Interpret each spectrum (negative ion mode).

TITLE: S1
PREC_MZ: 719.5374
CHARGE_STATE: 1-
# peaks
[78.958, 5%]
[168.043, 18%] C4H11NO4P-
[253.218, 5%] C16H29O2-
[281.250, 4%] C18H33O2-
[659.516, 100%] C36H72N2O6P- (C2H4O2 lost)
Level 3: SM 32:1;O2 | C37H75N2O6P | [M+HCOO]-. RT = 464 s Energy setting: 25.

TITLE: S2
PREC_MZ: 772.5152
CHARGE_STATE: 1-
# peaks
[96.959, 32%]
[96.969, 12%]
[130.850, 9%]
[151.938, 9%]
[225.187, 11%] C14H25O2-
[227.202, 44%] C14H27O2-
[244.283, 9%]
[251.203, 73%] C16H27O2-
[253.219, 100%] C16H29O2-
[277.219, 56%] C18H29O2-
[520.261, 10%]
[712.491, 63%]
[M+HCOO]- of PC 32:3, C40H74NO8P (rule-based lipid annotation). RT = 464 s Energy setting: 25.

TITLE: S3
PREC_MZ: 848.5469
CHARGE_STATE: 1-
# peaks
[94.009, 42%]
[174.956, 69%]
[279.234, 100%] C18H31O2-
[301.220, 88%]
[303.234, 52%] C20H31O2-
[392.996, 37%]
[397.432, 38%]
[788.529, 53%]
phosphatidylcholine; PC 18:2_20:5; C46H78NO8P; [M+HCOO]-. Double-bond positions are not determined. RT = 465 s Energy setting: 25.

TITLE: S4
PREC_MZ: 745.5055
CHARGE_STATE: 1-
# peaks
[253.218, 99%] C16H29O2-
[281.250, 100%] C18H33O2-
[745.505, 30%] precursor
Likely formula C40H75O10P ([M-H]-, ion C40H74O10P-). Likely class: Glycerophospholipids. (p = 0.97). RT = 465 s Energy setting: 25.

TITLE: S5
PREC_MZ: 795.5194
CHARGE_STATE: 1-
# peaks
[140.881, 11%]
[163.861, 12%]
[217.883, 15%]
[222.939, 13%]
[255.233, 39%] C16H31O2-
[279.233, 24%] C18H31O2-
[281.250, 100%] C18H33O2-
[303.233, 80%] C20H31O2-
[305.250, 18%] C20H33O2-
[607.837, 15%]
[659.509, 18%]
[735.543, 23%]
[795.515, 46%] precursor
Ion formula probably C44H76O10P-. RT = 466 s Energy setting: 25.

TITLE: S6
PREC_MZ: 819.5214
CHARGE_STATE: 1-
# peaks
[152.995, 9%] C3H6O5P-
[229.196, 4%] C17H25-
[281.250, 100%] C18H33O2-
[283.244, 22%] C21H31-
[327.234, 52%] C22H31O2-
[491.279, 3%]
[819.521, 58%] precursor
PG 18:1_22:6, C46H77O10P, [M-H]-; phosphatidylglycerol (or its isomer BMP) by its class-specific fragments. RT = 466 s Energy setting: 25.

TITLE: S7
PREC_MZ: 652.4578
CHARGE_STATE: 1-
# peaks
[245.744, 36%]
[252.120, 37%]
[367.361, 85%]
[527.555, 41%]
[592.438, 100%] C31H63NO7P- (C2H4O2 lost)
LPC 24:0, C32H66NO7P, [M+HCOO]-; lysophosphatidylcholine by its class-specific fragments. RT = 467 s Energy setting: 25.

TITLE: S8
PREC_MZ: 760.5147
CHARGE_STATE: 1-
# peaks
[171.996, 16%]
[227.203, 23%]
[239.202, 88%] C15H27O2-
[253.217, 82%] C16H29O2-
[265.220, 31%]
[271.230, 33%]
[281.248, 100%]
[502.510, 19%]
[671.833, 17%]
[700.495, 49%] C38H71NO8P- (C2H4O2 lost)
Lipid: PC 15:1_16:1 (C39H74NO8P, [M+HCOO]-). Double-bond positions are not determined. RT = 469 s Energy setting: 25.

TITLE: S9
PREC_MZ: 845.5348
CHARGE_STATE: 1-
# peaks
[102.956, 84%]
[151.034, 8%]
[152.996, 11%] C3H6O5P-
[163.022, 7%]
[170.945, 10%]
[201.081, 6%]
[215.762, 7%]
[283.245, 13%] C21H31-
[307.266, 100%] C20H35O2-
[327.236, 29%]
[391.095, 8%]
[659.530, 13%]
[738.128, 8%]
[845.524, 45%]
PG 20:2_22:6, C48H79O10P, [M-H]-; phosphatidylglycerol (or its isomer BMP) by its class-specific fragments. RT = 469 s Energy setting: 25.

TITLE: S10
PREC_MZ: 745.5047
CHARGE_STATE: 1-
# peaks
[152.995, 7%] C3H6O5P-
[253.218, 100%] C16H29O2-
[255.234, 4%]
[279.234, 3%]
[281.249, 100%] C18H33O2-
[417.243, 3%]
[745.506, 41%] precursor
Level 3: PG 16:1_18:1 | C40H75O10P | [M-H]-. RT = 472 s Energy setting: 25.

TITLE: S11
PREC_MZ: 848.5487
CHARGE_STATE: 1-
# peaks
[76.036, 7%]
[102.956, 15%]
[111.948, 7%]
[146.961, 11%]
[174.956, 26%]
[253.218, 100%] C16H29O2-
[257.230, 10%]
[279.235, 18%]
[281.250, 28%] C18H33O2-
[301.219, 26%] C20H29O2-
[327.234, 10%] C22H31O2-
[764.655, 10%]
[788.540, 34%] C46H77O8P-•
Likely formula C46H78NO8P ([M+HCOO]-, ion C47H79NO10P-). Likely class: Glycerophospholipids. (p = 0.93). RT = 472 s Energy setting: 25.

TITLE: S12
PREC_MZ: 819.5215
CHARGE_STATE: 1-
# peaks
[152.996, 8%] C3H6O5P-
[255.233, 5%] C16H31O2-
[281.250, 100%] C18H33O2-
[283.245, 17%] C21H31-
[327.234, 37%] C22H31O2-
[327.278, 4%]
[491.282, 3%]
[819.522, 46%] precursor
PG 18:1_22:6, C46H77O10P, [M-H]-; phosphatidylglycerol (or its isomer BMP) by its class-specific fragments. RT = 473 s Energy setting: 25.

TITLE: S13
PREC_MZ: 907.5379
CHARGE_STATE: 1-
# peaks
[78.958, 9%] O3P-
[152.995, 20%]
[164.927, 32%]
[232.913, 10%]
[241.013, 43%] C6H10O8P-
[281.250, 36%] C18H33O2-
[327.235, 23%]
[417.243, 19%] C21H38O6P-
[453.423, 9%]
[579.294, 13%]
[743.364, 10%]
[907.535, 100%] precursor
Level 3: PI 18:1_22:6 | C49H81O13P | [M-H]-. Chain lengths come from the fragments; sn-positions and double-bond positions are open. RT = 473 s Energy setting: 25.

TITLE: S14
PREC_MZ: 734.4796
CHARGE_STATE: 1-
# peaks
[103.033, 10%]
[151.930, 10%]
[225.187, 27%] C14H25O2-
[227.201, 53%] C14H27O2-
[238.218, 9%] C15H28NO-
[239.202, 81%] C15H27O2-
[241.218, 12%] C15H29O2-
[253.217, 56%]
[255.234, 27%] C16H31O2-
[257.228, 15%] C19H29-
[271.228, 61%] C16H31O3-
[301.218, 100%] C20H29O2-
[450.260, 12%]
[674.481, 45%]
Likely formula C41H70NO8P ([M-H]-, ion C41H69NO8P-). (p = 0.96). RT = 476 s Energy setting: 25.

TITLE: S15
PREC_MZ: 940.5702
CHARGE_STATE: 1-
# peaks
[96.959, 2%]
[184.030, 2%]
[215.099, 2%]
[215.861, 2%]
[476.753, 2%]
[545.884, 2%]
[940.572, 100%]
No confident match or formula. RT = 476 s Energy setting: 25.

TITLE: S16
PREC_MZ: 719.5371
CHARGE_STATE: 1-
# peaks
[78.958, 6%]
[168.043, 21%] C4H11NO4P-
[659.516, 100%] C36H72N2O6P- (C2H4O2 lost)
SM 32:1;O2, C37H75N2O6P, [M+HCOO]-; sphingomyelin by its class-specific fragments. RT = 477 s Energy setting: 25.

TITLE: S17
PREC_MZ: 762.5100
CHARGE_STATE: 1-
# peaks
[95.033, 12%]
[168.042, 16%] C8H8O4-•
[227.202, 100%] C14H27O2-
[253.218, 18%] C16H29O2-
[266.859, 13%]
[280.304, 12%]
[283.245, 37%] C21H31-
[327.235, 86%] C22H31O2-
[347.080, 15%]
[452.281, 20%]
[564.773, 12%]
[601.116, 13%]
[685.532, 15%]
[702.519, 28%]
Likely formula C43H74NO8P ([M-H]-, ion C43H73NO8P-). Likely class: Glycerophospholipids. (p = 0.95). RT = 478 s Energy setting: 25.
Possible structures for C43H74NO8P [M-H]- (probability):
  CCC=CCC=CCC=CCC=CCC=CCC=CCCC(=O)OC(COC(=O)CCCCCCCCCCCCC)COP(=O)(O)OCCN(C)C (17%)
  CCC=CCC=CCC=CCC=CCC=CCC=CCCC(=O)OCC(COP(=O)(O)OCCN(C)C)OC(=O)CCCCCCCCCCCCC (15%)
  other (68%)

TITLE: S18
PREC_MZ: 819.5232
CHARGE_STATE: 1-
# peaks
[110.975, 12%]
[131.096, 9%]
[142.186, 9%]
[255.234, 22%] C16H31O2-
[281.250, 100%] C18H33O2-
[283.245, 13%] C21H31-
[327.234, 35%] C22H31O2-
[759.556, 17%]
[767.406, 12%]
[819.524, 42%] precursor
The ion is C46H76O10P-. Likely class: Glycerophospholipids. (p = 1.00). RT = 479 s Energy setting: 25.

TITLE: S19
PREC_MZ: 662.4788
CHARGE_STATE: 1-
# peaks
[199.170, 4%] C12H23O2-
[227.202, 100%] C14H27O2-
[255.234, 7%] C16H31O2-
[662.480, 9%] precursor
The ion is C35H69NO8P-. Likely class: Glycerophospholipids. (p = 1.00). RT = 482 s Energy setting: 25.

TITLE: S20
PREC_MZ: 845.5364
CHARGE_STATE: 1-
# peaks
[79.986, 5%]
[152.996, 16%] C3H6O5P-
[241.012, 9%] C6H10O8P-
[283.245, 16%] C21H31-
[293.249, 7%] C19H33O2-
[307.265, 100%] C20H35O2-
[327.234, 43%] C22H31O2-
[431.739, 7%]
[489.903, 6%]
[785.614, 7%]
[845.534, 64%] precursor
Level 3: PG 20:2_22:6 | C48H79O10P | [M-H]-. RT = 482 s Energy setting: 25.

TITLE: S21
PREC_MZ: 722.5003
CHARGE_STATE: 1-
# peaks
[199.171, 4%] C12H23O2-
[227.202, 100%] C14H27O2-
[255.233, 7%] C16H31O2-
[452.282, 4%]
[662.479, 29%] C35H69NO8P- (C2H4O2 lost)
Lipid: PC 14:0_14:0 (C36H72NO8P, [M+HCOO]-). RT = 483 s Energy setting: 25.

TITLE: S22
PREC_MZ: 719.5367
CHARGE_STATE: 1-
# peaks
[78.958, 9%]
[152.995, 12%]
[168.043, 22%] C4H11NO4P-
[255.234, 27%] C16H31O2-
[391.227, 9%] C19H36O6P-
[409.235, 6%]
[659.516, 100%] C36H72N2O6P- (C2H4O2 lost)
[M+HCOO]- of SM 32:1;O2, C37H75N2O6P (rule-based lipid annotation). RT = 484 s Energy setting: 25.

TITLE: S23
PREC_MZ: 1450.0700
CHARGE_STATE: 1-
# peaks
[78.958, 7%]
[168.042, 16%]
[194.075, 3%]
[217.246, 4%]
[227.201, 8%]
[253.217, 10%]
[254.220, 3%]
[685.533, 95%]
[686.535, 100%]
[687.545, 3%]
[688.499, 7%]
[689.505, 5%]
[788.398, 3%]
Unassigned. RT = 484 s Energy setting: 25.

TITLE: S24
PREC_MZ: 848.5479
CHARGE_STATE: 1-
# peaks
[168.043, 7%] C4H11NO4P-
[224.070, 5%] C7H15NO5P-
[229.197, 6%] C17H25-
[253.218, 100%] C16H29O2-
[283.244, 37%] C21H31-
[301.945, 4%]
[327.234, 88%] C22H31O2-
[478.294, 11%] C23H45NO7P-
[788.527, 52%] C45H75NO8P- (C2H4O2 lost)
Level 3: PC 16:1_22:6 | C46H78NO8P | [M+HCOO]-. Chain lengths come from the fragments; sn-positions and double-bond positions are open. RT = 485 s Energy setting: 25.

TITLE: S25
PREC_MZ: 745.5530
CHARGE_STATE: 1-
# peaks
[78.958, 6%]
[168.043, 21%] C4H11NO4P-
[281.249, 4%]
[685.532, 100%] C38H74N2O6P- (C2H4O2 lost)
[M+HCOO]- of SM 34:2;O2, C39H77N2O6P (rule-based lipid annotation). RT = 486 s Energy setting: 25.

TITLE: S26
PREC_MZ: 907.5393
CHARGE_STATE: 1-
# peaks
[141.032, 7%] C3H10O4P-
[152.995, 17%]
[223.001, 8%] C6H8O7P-
[241.013, 40%] C6H10O8P-
[259.742, 7%]
[281.250, 45%] C18H33O2-
[283.245, 9%] C21H31-
[301.903, 11%]
[327.234, 27%] C22H31O2-
[417.242, 16%] C21H38O6P-
[434.860, 7%]
[463.449, 7%]
[579.294, 13%]
[586.840, 7%]
[775.167, 7%]
[907.536, 100%] precursor
Lipid: PI 18:1_22:6 (C49H81O13P, [M-H]-). RT = 487 s Energy setting: 25.

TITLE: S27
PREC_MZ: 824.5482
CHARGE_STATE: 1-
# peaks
[117.913, 9%]
[129.055, 22%] C6H9O3-
[220.945, 11%]
[253.218, 100%] C16H29O2-
[255.234, 12%] C16H31O2-
[277.219, 30%] C18H29O2-
[279.234, 31%] C18H31O2-
[286.104, 11%]
[301.906, 18%]
[303.234, 88%] C20H31O2-
[413.894, 12%]
[764.529, 62%]
Lipid: PC 36:5 (C44H78NO8P, [M+HCOO]-). RT = 487 s Energy setting: 25.

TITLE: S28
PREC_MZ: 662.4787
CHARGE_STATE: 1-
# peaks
[168.043, 3%]
[199.135, 9%] C11H19O3-
[199.171, 5%] C12H23O2-
[227.202, 100%] C14H27O2-
[255.234, 22%] C16H31O2-
[452.279, 5%] C21H43NO7P-
[662.473, 11%] precursor
The ion is C35H69NO8P-. Likely class: Glycerophospholipids. (p = 1.00). RT = 488 s Energy setting: 25.

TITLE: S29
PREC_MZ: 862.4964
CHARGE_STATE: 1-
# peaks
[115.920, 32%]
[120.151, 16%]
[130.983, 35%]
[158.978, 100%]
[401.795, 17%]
Unassigned. RT = 489 s Energy setting: 25.

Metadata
Organism or sample type: Homo sapiens
MS platform: ABI Sciex 6600 TripleTOF
Sample: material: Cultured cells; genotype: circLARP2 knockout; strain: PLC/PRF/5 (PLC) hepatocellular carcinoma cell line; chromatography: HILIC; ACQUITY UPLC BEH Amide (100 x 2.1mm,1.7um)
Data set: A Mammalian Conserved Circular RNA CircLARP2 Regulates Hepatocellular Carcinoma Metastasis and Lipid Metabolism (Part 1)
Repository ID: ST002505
